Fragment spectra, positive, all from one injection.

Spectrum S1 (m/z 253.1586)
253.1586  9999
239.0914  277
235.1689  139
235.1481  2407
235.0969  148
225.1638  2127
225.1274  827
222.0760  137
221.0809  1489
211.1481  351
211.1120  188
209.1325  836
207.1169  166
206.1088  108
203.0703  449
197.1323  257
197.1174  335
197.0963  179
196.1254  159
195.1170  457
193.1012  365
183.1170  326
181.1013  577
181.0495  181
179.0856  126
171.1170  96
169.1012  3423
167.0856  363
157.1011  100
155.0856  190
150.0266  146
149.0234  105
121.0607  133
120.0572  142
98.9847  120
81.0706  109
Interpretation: Ion formula C18H21O+; adduct and structure open. Eluted at 34.1 min.
Assigned peaks: 155.0856 = C12H11+ (C6H10O lost) | 167.0856 = C13H11+ (C5H10O lost) | 169.1012 = C13H13+ (C5H8O lost) | 181.1013 = C14H13+ (C4H8O lost) | 183.1170 = C14H15+ (C4H6O lost) | 193.1012 = C15H13+ (C3H8O lost) | 195.1170 = C15H15+ (C3H6O lost) | 197.0963 = C14H13O+ (C4H8 lost) | 197.1323 = C15H17+ (C3H4O lost) | 207.1169 = C16H15+ (C2H6O lost) | 209.1325 = C16H17+ (C2H4O lost) | 211.1120 = C15H15O+ (C3H6 lost) | 211.1481 = C16H19+ (C2H2O lost) | 225.1274 = C16H17O+ (C2H4 lost) | 225.1638 = C17H21+ (CO lost) | 235.1481 = C18H19+ (H2O lost) | 253.1586 = C18H21O+ (precursor)

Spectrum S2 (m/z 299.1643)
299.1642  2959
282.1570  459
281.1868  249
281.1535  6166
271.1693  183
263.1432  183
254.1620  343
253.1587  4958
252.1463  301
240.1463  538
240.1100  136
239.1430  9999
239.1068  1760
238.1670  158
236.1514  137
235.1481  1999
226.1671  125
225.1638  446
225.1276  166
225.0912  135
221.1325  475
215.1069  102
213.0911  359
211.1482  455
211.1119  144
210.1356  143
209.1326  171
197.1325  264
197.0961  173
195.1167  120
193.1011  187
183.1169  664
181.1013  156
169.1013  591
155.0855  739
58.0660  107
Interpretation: Ion formula C19H23O3+; adduct and structure open. Eluted at 34.2 min.
Assigned peaks: 155.0855 = C12H11+ | 169.1013 = C13H13+ | 183.1169 = C14H15+ | 211.1482 = C16H19+ (C3H4O3 lost) | 221.1325 = C17H17+ (C2H6O3 lost) | 225.1638 = C17H21+ (C2H2O3 lost) | 235.1481 = C18H19+ (CH2O2 + H2O lost) | 239.1068 = C16H15O2+ (C3H8O lost) | 239.1430 = C17H19O+ (C2H4O2 lost) | 253.1587 = C18H21O+ (CH2O2 lost) | 281.1535 = C19H21O2+ (H2O lost) | 299.1642 = C19H23O3+ (precursor)

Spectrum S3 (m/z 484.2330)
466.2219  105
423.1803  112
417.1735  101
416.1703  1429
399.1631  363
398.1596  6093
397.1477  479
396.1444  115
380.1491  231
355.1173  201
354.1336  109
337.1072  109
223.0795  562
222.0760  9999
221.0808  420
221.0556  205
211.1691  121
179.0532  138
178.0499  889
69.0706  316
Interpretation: C27H34NO7+; most likely C27H33NO7 as [M+H]+. No structure assigned. Eluted at 34.3 min.
Assigned peaks: 178.0499 = C9H8NO3+ | 221.0808 = C12H13O4+ | 222.0760 = C11H12NO4+ | 398.1596 = C22H24NO6+ (C5H10O lost) | 416.1703 = C22H26NO7+ (C5H8 lost)

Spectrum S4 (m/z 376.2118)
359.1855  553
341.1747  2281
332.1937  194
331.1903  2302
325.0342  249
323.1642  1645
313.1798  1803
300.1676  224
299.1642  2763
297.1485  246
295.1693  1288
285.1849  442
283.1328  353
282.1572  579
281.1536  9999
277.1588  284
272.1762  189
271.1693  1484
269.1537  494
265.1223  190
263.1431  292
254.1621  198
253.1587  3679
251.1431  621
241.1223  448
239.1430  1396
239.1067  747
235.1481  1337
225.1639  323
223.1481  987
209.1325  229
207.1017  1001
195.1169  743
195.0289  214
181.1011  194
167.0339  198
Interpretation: Ion formula C21H30NO5+; adduct and structure open. Eluted at 34.4 min.
Assigned peaks: 195.1169 = C15H15+ | 207.1017 = C12H15O3+ | 223.1481 = C17H19+ | 235.1481 = C18H19+ | 239.1430 = C17H19O+ | 241.1223 = C16H17O2+ | 251.1431 = C18H19O+ | 253.1587 = C18H21O+ | 269.1537 = C18H21O2+ | 271.1693 = C18H23O2+ | 281.1536 = C19H21O2+ (C2H9NO3 lost) | 285.1849 = C19H25O2+ (C2H5NO3 lost) | 295.1693 = C20H23O2+ (CH7NO3 lost) | 299.1642 = C19H23O3+ (C2H7NO2 lost) | 313.1798 = C20H25O3+ (CH5NO2 lost) | 323.1642 = C21H23O3+ (2 H2O + NH3 lost) | 331.1903 = C20H27O4+ (CH3NO lost) | 341.1747 = C21H25O4+ (H2O + NH3 lost) | 359.1855 = C21H27O5+ (NH3 lost)

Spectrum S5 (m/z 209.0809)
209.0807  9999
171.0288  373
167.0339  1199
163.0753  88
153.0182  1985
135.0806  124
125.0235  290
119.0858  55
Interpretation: Ion formula C11H13O4+; adduct and structure open. Eluted at 34.5 min.
Assigned peaks: 125.0235 = C6H5O3+ (C5H8O lost) | 135.0806 = C9H11O+ (C2H2O3 lost) | 153.0182 = C7H5O4+ (C4H8 lost) | 163.0753 = C10H11O2+ (CH2O2 lost) | 167.0339 = C8H7O4+ (C3H6 lost) | 209.0807 = C11H13O4+ (precursor)

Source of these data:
Sample origin: Aspergillus nidulans
Mass spectrometer: Q Exactive
Preparation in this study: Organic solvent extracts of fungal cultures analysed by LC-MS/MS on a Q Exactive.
Strain: FGSC A4
Extract: organic solvent extract
Genotype: wild type
Data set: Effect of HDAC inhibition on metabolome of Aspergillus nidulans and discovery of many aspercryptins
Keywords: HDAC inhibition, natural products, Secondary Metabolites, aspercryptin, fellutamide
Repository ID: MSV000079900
